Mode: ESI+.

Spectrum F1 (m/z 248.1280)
188.107 ... 5 (C12H14NO+ (C2H4O2 lost)), 202.123 ... 19 (C13H16NO+ (CH2O2 lost)), 230.118 ... 100 (C14H16NO2+ (H2O lost)), 248.128 ... 93 (C14H18NO3+ (precursor))
What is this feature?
Composition C14H18NO3+; not identified further. Estimated probability 1.00. Observed at 228 s.

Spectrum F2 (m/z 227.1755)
83.086 ... 5 (C6H11+ (C6H12N2O2 lost)), 100.112 ... 100 (C6H14N+ (C6H9NO2 lost)), 167.070 ... 6, 181.086 ... 5, 209.165 ... 30 (C12H21N2O+ (H2O lost)), 227.175 ... 48 (C12H23N2O2+ (precursor))
What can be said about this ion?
Composition C12H23N2O2+; not identified further. Estimated probability 1.00. Observed at 232 s.

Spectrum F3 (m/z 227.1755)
100.112 ... 100 (C6H14N+ (C6H9NO2 lost)), 121.065 ... 5 (C8H9O+ (C4H14N2O lost)), 167.070 ... 4, 209.165 ... 30 (C12H21N2O+ (H2O lost)), 227.175 ... 45 (C12H23N2O2+ (precursor))
Which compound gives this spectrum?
Composition C12H23N2O2+; not identified further. Estimated probability 1.00. Observed at 220 s.

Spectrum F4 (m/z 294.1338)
160.075 ... 7 (C10H10NO+ (C5H10O4 lost)), 174.091 ... 7 (C11H12NO+ (C4H8O4 lost)), 189.078 ... 4, 202.086 ... 12 (C12H12NO2+ (C3H8O3 lost)), 216.102 ... 7 (C13H14NO2+ (C2H6O3 lost)), 230.081 ... 5 (C13H12NO3+ (C2H8O2 lost)), 234.112 ... 9 (C13H16NO3+ (C2H4O2 lost)), 244.097 ... 7 (C14H14NO3+ (CH6O2 lost)), 262.107 ... 100 (C14H16NO4+ (CH4O lost)), 276.124 ... 9 (C15H18NO4+ (H2O lost)), 294.134 ... 56 (C15H20NO5+ (precursor))
Which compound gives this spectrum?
Composition C15H20NO5+; not identified further. Estimated probability 1.00. Observed at 234 s.

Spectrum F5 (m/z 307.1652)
83.049 ... 2 (C5H7O+), 93.070 ... 2 (C7H9+), 95.049 ... 3 (C6H7O+), 109.065 ... 2 (C7H9O+ (C9H14N2O3 lost)), 111.080 ... 2 (C7H11O+ (C9H12N2O3 lost)), 123.080 ... 2 (C8H11O+ (C8H12N2O3 lost)), 125.096 ... 3 (C8H13O+ (C8H10N2O3 lost)), 131.085 ... 2 (C10H11+ (C6H12N2O4 lost)), 133.101 ... 2 (C10H13+ (C6H10N2O4 lost)), 137.096 ... 2 (C9H13O+ (C7H10N2O3 lost)), 143.086 ... 2 (C11H11+ (C5H12N2O4 lost)), 157.101 ... 2 (C12H13+ (C4H10N2O4 lost)), 159.117 ... 2 (C12H15+ (C4H8N2O4 lost)), 173.096 ... 2 (C12H13O+ (C4H10N2O3 lost)), 187.112 ... 2 (C13H15O+ (C3H8N2O3 lost)), 201.091 ... 2 (C13H13O2+ (C3H10N2O2 lost)), 215.118 ... 2 (C13H15N2O+ (C3H8O3 lost)), 220.097 ... 2 (C12H14NO3+ (C4H9NO lost)), 229.133 ... 4 (C14H17N2O+ (C2H6O3 lost)), 231.150 ... 5 (C14H19N2O+ (C2H4O3 lost)), 233.130 ... 6, 234.136 ... 10 (C13H18N2O2+•), 243.103 ... 2, 247.107 ... 2 (C13H15N2O3+ (C3H8O lost)), 247.146 ... 3, 248.129 ... 7 (C14H18NO3+ (C2H5NO lost)), 257.129 ... 3 (C15H17N2O2+ (CH6O2 lost)), 261.122 ... 3, 261.160 ... 5 (C15H21N2O2+ (CH2O2 lost)), 266.138 ... 2 (C14H20NO4+ (C2H3N lost)), 275.106 ... 4, 275.139 ... 14 (C15H19N2O3+ (CH4O lost)), 289.117 ... 4, 289.155 ... 29 (C16H21N2O3+ (H2O lost)), 290.139 ... 2 (C16H20NO4+ (NH3 lost)), 307.166 ... 100 (C16H23N2O4+ (precursor))
Best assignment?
Composition C16H23N2O4+; not identified further. Estimated probability 0.99. Observed at 236 s.

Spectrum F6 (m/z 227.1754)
83.086 ... 4 (C6H11+ (C6H12N2O2 lost)), 100.112 ... 100 (C6H14N+ (C6H9NO2 lost)), 149.060 ... 4, 167.070 ... 9, 181.086 ... 5, 195.065 ... 5, 209.165 ... 31 (C12H21N2O+ (H2O lost)), 227.175 ... 44 (C12H23N2O2+ (precursor))
Best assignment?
Composition C12H23N2O2+; not identified further. Estimated probability 0.99. Observed at 238 s.
Structure candidates for C12H22N2O2 [M+H]+, most likely first: 1,8-diazacyclotetradecane-2,7-dione, O=C1CCCCC(=O)NCCCCCCN1 0.17; not listed 0.83

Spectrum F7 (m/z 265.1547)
150.091 ... 2 (C9H12NO+ (C5H9NO2 lost)), 176.107 ... 5 (C11H14NO+ (C3H7NO2 lost)), 201.090 ... 2 (C13H13O2+ (CH8N2O lost)), 201.140 ... 4, 214.110 ... 4, 219.113 ... 3 (C12H15N2O2+ (C2H6O lost)), 221.128 ... 2 (C12H17N2O2+ (C2H4O lost)), 229.134 ... 49 (C14H17N2O+ (2 H2O lost)), 233.130 ... 2 (C13H17N2O2+ (CH4O lost)), 247.107 ... 5, 247.144 ... 24 (C14H19N2O2+ (H2O lost)), 248.129 ... 2 (C14H18NO3+ (NH3 lost)), 265.155 ... 100 (C14H21N2O3+ (precursor))
Which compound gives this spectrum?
Composition C14H21N2O3+; not identified further. Estimated probability 0.99. Observed at 224 s.

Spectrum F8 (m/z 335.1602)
83.049 ... 3 (C5H7O+), 93.070 ... 3 (C7H9+), 97.065 ... 4 (C6H9O+), 109.065 ... 3 (C7H9O+), 112.076 ... 4 (C6H10NO+), 119.086 ... 3 (C9H11+), 123.080 ... 3 (C8H11O+), 124.076 ... 4 (C7H10NO+), 133.101 ... 3 (C10H13+), 136.076 ... 5 (C8H10NO+ (C9H13NO4 lost)), 142.086 ... 26 (C7H12NO2+ (C10H11NO3 lost)), 147.080 ... 3 (C10H11O+ (C7H12N2O4 lost)), 152.071 ... 10 (C8H10NO2+ (C9H13NO3 lost)), 157.102 ... 3 (C12H13+ (C5H10N2O5 lost)), 159.080 ... 3 (C11H11O+ (C6H12N2O4 lost)), 173.096 ... 4 (C12H13O+ (C5H10N2O4 lost)), 187.112 ... 3 (C13H15O+ (C4H8N2O4 lost)), 192.102 ... 4 (C11H14NO2+ (C6H9NO3 lost)), 201.092 ... 5 (C13H13O2+ (C4H10N2O3 lost)), 215.107 ... 4 (C14H15O2+ (C3H8N2O3 lost)), 229.122 ... 4 (C15H17O2+ (C2H6N2O3 lost)), 238.108 ... 4 (C12H16NO4+ (C5H7NO lost)), 271.103 ... 4, 275.100 ... 4, 285.124 ... 3 (C16H17N2O3+ (CH6O2 lost)), 289.113 ... 4, 289.149 ... 4, 294.132 ... 3, 299.098 ... 4, 299.133 ... 5, 303.098 ... 6, 303.134 ... 10 (C16H19N2O4+ (CH4O lost)), 317.110 ... 6, 317.149 ... 23 (C17H21N2O4+ (H2O lost)), 317.188 ... 3, 335.161 ... 100 (C17H23N2O5+ (precursor))
What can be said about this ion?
Best ion formula, uncertain: C17H23N2O5+. Estimated probability 0.72. Observed at 222 s.

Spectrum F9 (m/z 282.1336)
101.060 ... 7 (C5H9O2+ (C9H11NO3 lost)), 107.086 ... 7 (C8H11+ (C6H9NO5 lost)), 111.044 ... 5 (C6H7O2+ (C8H13NO3 lost)), 119.086 ... 5 (C9H11+ (C5H9NO5 lost)), 124.076 ... 8 (C7H10NO+ (C7H10O4 lost)), 147.117 ... 5 (C11H15+ (C3H5NO5 lost)), 148.076 ... 5 (C9H10NO+ (C5H10O4 lost)), 162.091 ... 6 (C10H12NO+ (C4H8O4 lost)), 176.107 ... 7 (C11H14NO+ (C3H6O4 lost)), 177.091 ... 5 (C11H13O2+ (C3H7NO3 lost)), 180.102 ... 5 (C10H14NO2+ (C4H6O3 lost)), 190.087 ... 9 (C11H12NO2+ (C3H8O3 lost)), 204.030 ... 5, 204.065 ... 5 (C11H10NO3+ (C3H10O2 lost)), 204.102 ... 22 (C12H14NO2+ (C2H6O3 lost)), 208.097 ... 7 (C11H14NO3+ (C3H6O2 lost)), 218.082 ... 8 (C12H12NO3+ (C2H8O2 lost)), 218.118 ... 7 (C13H16NO2+ (CH2O2 + H2O lost)), 220.098 ... 5, 222.078 ... 5, 222.111 ... 10, 222.148 ... 10, 232.061 ... 5, 232.099 ... 10, 236.092 ... 5 (C12H14NO4+ (C2H6O lost)), 236.128 ... 15 (C13H18NO3+ (CH2O2 lost)), 236.165 ... 5, 246.111 ... 10, 246.149 ... 5, 250.072 ... 6, 250.108 ... 47 (C13H16NO4+ (CH4O lost)), 264.084 ... 17, 264.123 ... 76 (C14H18NO4+ (H2O lost)), 264.164 ... 12, 264.196 ... 7, 282.134 ... 100 (C14H20NO5+ (precursor))
Identity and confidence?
Likely formula C14H19NO5 ([M+H]+, ion C14H20NO5+). Estimated probability 0.91. Observed at 220 s.

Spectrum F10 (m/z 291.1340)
83.049 ... 2 (C5H7O+), 95.049 ... 2 (C6H7O+ (C9H12N2O3 lost)), 97.065 ... 2 (C6H9O+ (C9H10N2O3 lost)), 105.070 ... 2 (C8H9+ (C7H10N2O4 lost)), 109.065 ... 3 (C7H9O+ (C8H10N2O3 lost)), 110.060 ... 2 (C6H8NO+ (C9H11NO3 lost)), 119.085 ... 2 (C9H11+ (C6H8N2O4 lost)), 121.065 ... 2 (C8H9O+ (C7H10N2O3 lost)), 136.076 ... 2 (C8H10NO+ (C7H9NO3 lost)), 138.091 ... 3 (C8H12NO+ (C7H7NO3 lost)), 143.086 ... 3 (C11H11+ (C4H8N2O4 lost)), 145.101 ... 2 (C11H13+ (C4H6N2O4 lost)), 157.101 ... 3 (C12H13+ (C3H6N2O4 lost)), 159.117 ... 2 (C12H15+ (C3H4N2O4 lost)), 161.095 ... 2 (C11H13O+ (C4H6N2O3 lost)), 161.107 ... 12 (C10H13N2+ (C5H6O4 lost)), 173.133 ... 2 (C13H17+ (C2H2N2O4 lost)), 185.097 ... 2 (C13H13O+ (C2H6N2O3 lost)), 199.112 ... 3 (C14H15O+ (CH4N2O3 lost)), 202.122 ... 2 (C13H16NO+ (C2H3NO3 lost)), 203.107 ... 3 (C13H15O2+ (C2H4N2O2 lost)), 204.077 ... 3 (C12H12O3+•), 206.081 ... 3 (C11H12NO3+ (C4H7NO lost)), 228.102 ... 3 (C14H14NO2+ (CH5NO2 lost)), 230.056 ... 6, 231.100 ... 2, 245.128 ... 8, 246.113 ... 3 (C14H16NO3+ (CH3NO lost)), 259.072 ... 2, 259.107 ... 3 (C14H15N2O3+ (CH4O lost)), 259.141 ... 4, 273.088 ... 2, 273.123 ... 13 (C15H17N2O3+ (H2O lost)), 273.158 ... 5, 274.107 ... 5 (C15H16NO4+ (NH3 lost)), 291.134 ... 100 (C15H19N2O4+ (precursor))
Annotation?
Composition C15H19N2O4+; not identified further. Estimated probability 0.99. Observed at 223 s.

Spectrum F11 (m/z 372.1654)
100.076 ... 6, 100.112 ... 15, 111.044 ... 9 (C6H7O2+), 128.071 ... 13, 140.071 ... 7, 182.154 ... 27 (C11H20NO+ (C6H6O7 lost)), 209.165 ... 5, 210.149 ... 100 (C12H20NO2+ (C5H6O6 lost)), 227.175 ... 10, 228.160 ... 19 (C12H22NO3+ (C5H4O5 lost)), 245.186 ... 8, 291.123 ... 6 (C16H19O5+ (CH7NO3 lost)), 309.134 ... 4 (C16H21O6+ (CH5NO2 lost)), 319.118 ... 7 (C17H19O6+ (2 H2O + NH3 lost)), 337.128 ... 10 (C17H21O7+ (H2O + NH3 lost)), 337.212 ... 31, 354.239 ... 13, 355.140 ... 8 (C17H23O8+ (NH3 lost)), 355.222 ... 13
Best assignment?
Composition C17H26NO8+; not identified further. Estimated probability 1.00. Observed at 237 s.

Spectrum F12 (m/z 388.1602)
95.049 ... 23 (C6H7O+), 135.081 ... 18 (C9H11O+), 147.081 ... 19 (C10H11O+), 161.096 ... 24 (C11H13O+), 175.075 ... 25 (C11H11O2+), 177.091 ... 22 (C11H13O2+), 179.070 ... 18 (C10H11O3+), 185.096 ... 19 (C13H13O+), 203.070 ... 24 (C12H11O3+ (C5H15NO6 lost)), 203.107 ... 21 (C13H15O2+ (C4H11NO7 lost)), 229.086 ... 26 (C14H13O3+ (C3H13NO6 lost)), 233.080 ... 18, 247.097 ... 32 (C14H15O4+ (C3H11NO5 lost)), 257.081 ... 20 (C15H13O4+ (C2H13NO5 lost)), 261.077 ... 18, 261.111 ... 35 (C15H17O4+ (C2H9NO5 lost)), 265.108 ... 24 (C14H17O5+ (C3H9NO4 lost)), 275.092 ... 31 (C15H15O5+ (C2H11NO4 lost)), 279.087 ... 19 (C14H15O6+ (C3H11NO3 lost)), 279.123 ... 27 (C15H19O5+ (C2H7NO4 lost)), 289.106 ... 38 (C16H17O5+ (CH9NO4 lost)), 289.143 ... 25, 293.102 ... 37 (C15H17O6+ (C2H9NO3 lost)), 307.118 ... 70 (C16H19O6+ (CH7NO3 lost)), 311.114 ... 24, 317.103 ... 21 (C17H17O6+ (H9NO3 lost)), 317.138 ... 27, 321.096 ... 19 (C16H17O7+ (CH9NO2 lost)), 325.128 ... 61 (C16H21O7+ (CH5NO2 lost)), 335.112 ... 79 (C17H19O7+ (2 H2O + NH3 lost)), 335.150 ... 38, 339.107 ... 22 (C16H19O8+ (CH7NO lost)), 353.123 ... 100 (C17H21O8+ (H2O + NH3 lost)), 353.160 ... 32, 371.130 ... 58, 388.164 ... 40 (C17H26NO9+ (precursor))
Identity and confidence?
Likely formula C17H22O9 ([M+NH4]+, ion C17H26NO9+). Estimated probability 0.95. Observed at 228 s.

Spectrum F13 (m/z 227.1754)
100.112 ... 100 (C6H14N+ (C6H9NO2 lost)), 167.070 ... 5, 209.165 ... 29 (C12H21N2O+ (H2O lost)), 227.175 ... 43 (C12H23N2O2+ (precursor))
Annotation?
Composition C12H23N2O2+; not identified further. Estimated probability 1.00. Observed at 226 s.

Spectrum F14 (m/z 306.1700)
86.060 ... 1 (C4H8NO+), 96.081 ... 16 (C6H10N+), 119.086 ... 2 (C9H11+ (C8H13NO4 lost)), 143.085 ... 2 (C11H11+ (C6H13NO4 lost)), 145.065 ... 1 (C10H9O+ (C7H15NO3 lost)), 173.059 ... 2 (C11H9O2+ (C6H15NO2 lost)), 177.091 ... 2 (C11H13O2+ (C6H11NO2 lost)), 191.070 ... 2 (C11H11O3+ (C6H13NO lost)), 200.144 ... 1 (C14H18N+ (C3H6O4 lost)), 205.086 ... 4 (C12H13O3+ (C5H11NO lost)), 210.128 ... 1 (C15H16N+ (C2H8O4 lost)), 214.086 ... 3, 228.104 ... 1, 228.138 ... 9 (C15H18NO+ (C2H6O3 lost)), 238.123 ... 1 (C16H16NO+ (CH8O3 lost)), 253.108 ... 1, 256.133 ... 13 (C16H18NO2+ (CH6O2 lost)), 260.165 ... 5 (C16H22NO2+ (CH2O2 lost)), 270.150 ... 1 (C17H20NO2+ (2 H2O lost)), 273.135 ... 2, 274.035 ... 1, 274.110 ... 1, 274.144 ... 21 (C16H20NO3+ (CH4O lost)), 288.126 ... 1, 288.160 ... 18 (C17H22NO3+ (H2O lost)), 306.170 ... 100 (C17H24NO4+ (precursor))
Annotation?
Likely formula C17H23NO4 ([M+H]+, ion C17H24NO4+). Estimated probability 0.89. Observed at 223 s.

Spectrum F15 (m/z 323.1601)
109.065 ... 4 (C7H9O+), 119.086 ... 3 (C9H11+), 124.076 ... 4 (C7H10NO+ (C9H13NO4 lost)), 138.091 ... 4 (C8H12NO+ (C8H11NO4 lost)), 159.080 ... 4 (C11H11O+ (C5H12N2O4 lost)), 173.096 ... 4 (C12H13O+ (C4H10N2O4 lost)), 175.076 ... 4 (C11H11O2+ (C5H12N2O3 lost)), 199.112 ... 4 (C14H15O+ (C2H8N2O4 lost)), 202.122 ... 5 (C13H16NO+ (C3H7NO4 lost)), 217.087 ... 4 (C13H13O3+ (C3H10N2O2 lost)), 217.123 ... 4 (C14H17O2+ (C2H6N2O3 lost)), 231.103 ... 4, 232.096 ... 3 (C13H14NO3+ (C3H9NO2 lost)), 245.127 ... 5, 246.077 ... 4 (C13H12NO4+ (C3H11NO lost)), 246.112 ... 8 (C14H16NO3+ (C2H7NO2 lost)), 259.095 ... 5, 263.096 ... 4, 263.136 ... 3, 273.123 ... 25 (C15H17N2O3+ (CH6O2 lost)), 274.108 ... 8 (C15H16NO4+ (CH7NO lost)), 277.115 ... 5, 277.153 ... 3, 278.103 ... 4 (C14H16NO5+ (C2H7N lost)), 279.169 ... 6, 282.131 ... 5, 287.095 ... 4, 287.137 ... 11, 291.098 ... 10, 291.134 ... 15 (C15H19N2O4+ (CH4O lost)), 292.083 ... 6, 305.112 ... 13, 305.149 ... 36 (C16H21N2O4+ (H2O lost)), 306.097 ... 6, 306.134 ... 7 (C16H20NO5+ (NH3 lost)), 323.160 ... 100 (C16H23N2O5+ (precursor))
What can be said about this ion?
Composition C16H23N2O5+; not identified further. Estimated probability 0.98. Observed at 219 s.

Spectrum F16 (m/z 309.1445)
84.044 ... 11 (C4H6NO+), 109.065 ... 7 (C7H9O+), 120.081 ... 36 (C8H10N+ (C7H11NO5 lost)), 124.076 ... 9 (C7H10NO+ (C8H11NO4 lost)), 131.085 ... 8 (C10H11+ (C5H10N2O5 lost)), 145.101 ... 8 (C11H13+ (C4H8N2O5 lost)), 150.078 ... 37, 161.096 ... 9 (C11H13O+ (C4H8N2O4 lost)), 166.086 ... 22 (C9H12NO2+ (C6H9NO3 lost)), 173.096 ... 11 (C12H13O+ (C3H8N2O4 lost)), 175.075 ... 8 (C11H11O2+ (C4H10N2O3 lost)), 175.111 ... 9 (C12H15O+ (C3H6N2O4 lost)), 185.096 ... 7 (C13H13O+ (C2H8N2O4 lost)), 189.054 ... 7 (C11H9O3+ (C4H12N2O2 lost)), 189.090 ... 10, 193.049 ... 7 (C10H9O4+ (C5H12N2O lost)), 203.106 ... 11, 204.102 ... 8 (C12H14NO2+ (C3H7NO3 lost)), 229.086 ... 8 (C14H13O3+ (CH8N2O2 lost)), 235.060 ... 20 (C12H11O5+ (C3H10N2 lost)), 245.119 ... 10, 246.112 ... 13 (C14H16NO3+ (CH5NO2 lost)), 247.096 ... 9, 249.123 ... 8 (C13H17N2O3+ (C2H4O2 lost)), 259.144 ... 12, 263.139 ... 22 (C14H19N2O3+ (CH2O2 lost)), 264.124 ... 11 (C14H18NO4+ (CH3NO lost)), 268.118 ... 8 (C13H18NO5+ (C2H3N lost)), 273.116 ... 11, 277.070 ... 20, 277.119 ... 22 (C14H17N2O4+ (CH4O lost)), 277.155 ... 10, 291.134 ... 41 (C15H19N2O4+ (H2O lost)), 291.171 ... 23, 292.119 ... 16 (C15H18NO5+ (NH3 lost)), 309.145 ... 100 (C15H21N2O5+ (precursor))
Best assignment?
Likely formula C15H20N2O5 ([M+H]+, ion C15H21N2O5+). Likely class: Carboxylic acids and derivatives. Estimated probability 0.94. Observed at 225 s.

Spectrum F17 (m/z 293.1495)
93.070 ... 3 (C7H9+), 95.049 ... 11 (C6H7O+ (C9H14N2O3 lost)), 97.065 ... 3 (C6H9O+ (C9H12N2O3 lost)), 107.086 ... 4 (C8H11+ (C7H10N2O4 lost)), 109.065 ... 2 (C7H9O+ (C8H12N2O3 lost)), 121.065 ... 2 (C8H9O+ (C7H12N2O3 lost)), 123.079 ... 5, 129.091 ... 4 (C7H13O2+ (C8H8N2O2 lost)), 135.080 ... 3 (C9H11O+ (C6H10N2O3 lost)), 136.076 ... 4 (C8H10NO+ (C7H11NO3 lost)), 138.091 ... 3 (C8H12NO+ (C7H9NO3 lost)), 139.075 ... 4 (C8H11O2+ (C7H10N2O2 lost)), 145.101 ... 2 (C11H13+ (C4H8N2O4 lost)), 147.081 ... 2 (C10H11O+ (C5H10N2O3 lost)), 147.092 ... 3 (C9H11N2+ (C6H10O4 lost)), 159.081 ... 2 (C11H11O+ (C4H10N2O3 lost)), 159.117 ... 3 (C12H15+ (C3H6N2O4 lost)), 161.096 ... 2 (C11H13O+ (C4H8N2O3 lost)), 165.091 ... 3 (C10H13O2+ (C5H8N2O2 lost)), 173.096 ... 3 (C12H13O+ (C3H8N2O3 lost)), 177.103 ... 2 (C10H13N2O+ (C5H8O3 lost)), 187.112 ... 3 (C13H15O+ (C2H6N2O3 lost)), 215.119 ... 3 (C13H15N2O+ (C2H6O3 lost)), 216.103 ... 3 (C13H14NO2+ (C2H7NO2 lost)), 230.117 ... 4 (C14H16NO2+ (CH5NO2 lost)), 233.128 ... 3 (C13H17N2O2+ (C2H4O2 lost)), 234.113 ... 4 (C13H16NO3+ (C2H5NO lost)), 243.114 ... 8 (C14H15N2O2+ (CH6O2 lost)), 247.147 ... 5, 248.128 ... 10 (C14H18NO3+ (CH3NO lost)), 252.122 ... 6, 261.125 ... 14, 275.102 ... 4, 275.139 ... 35 (C15H19N2O3+ (H2O lost)), 276.123 ... 5 (C15H18NO4+ (NH3 lost)), 293.151 ... 100 (C15H21N2O4+ (precursor))
Identity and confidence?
Composition C15H21N2O4+; not identified further. Estimated probability 0.99. Observed at 224 s.
Structure candidates for C15H20N2O4 [M+H]+, most likely first: Epiderstatin, CC1CC(C)C(O)=NC1=CC(=O)CC1CC(=O)N=C(O)C1 0.05; Bripiodionen, CC(C)C1OC(=C2C(=O)C(CC(N)=O)N=C2O)C=CC1C 0.05; not listed 0.90

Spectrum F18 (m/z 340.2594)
100.112 ... 35 (C6H14N+), 114.091 ... 9 (C6H12NO+), 126.091 ... 4 (C7H12NO+), 196.170 ... 13 (C12H22NO+ (C6H12N2O2 lost)), 209.165 ... 8 (C12H21N2O+ (C6H13NO2 lost)), 210.149 ... 4 (C12H20NO2+ (C6H14N2O lost)), 213.196 ... 34 (C12H25N2O+ (C6H9NO2 lost)), 223.145 ... 4 (C12H19N2O2+ (C6H15NO lost)), 226.192 ... 9 (C12H24N3O+ (C6H10O2 lost)), 262.109 ... 3, 290.103 ... 3, 322.129 ... 7, 322.249 ... 72 (C18H32N3O2+ (H2O lost)), 340.259 ... 100 (C18H34N3O3+ (precursor))
Annotation?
Likely formula C18H33N3O3 ([M+H]+, ion C18H34N3O3+). Likely class: Lactams. Estimated probability 0.92. Observed at 241 s.
Structure candidates for C18H33N3O3 [M+H]+, most likely first: O=C1CCCCCNC(=O)CCCCC(=O)NCCCCCCN1 (in silico) 0.17; O=C1CCCCCNC(=O)CCCCCNC(=O)CCCCCN1 0.12; not listed 0.71

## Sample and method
Source given for the study: environmental samples
Instrument: Q Exactive
Method: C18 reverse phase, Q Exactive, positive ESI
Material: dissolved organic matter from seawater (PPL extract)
Extract: solid phase extraction (PPL), methanol
Study: Lab ETNP 2017 and 2018
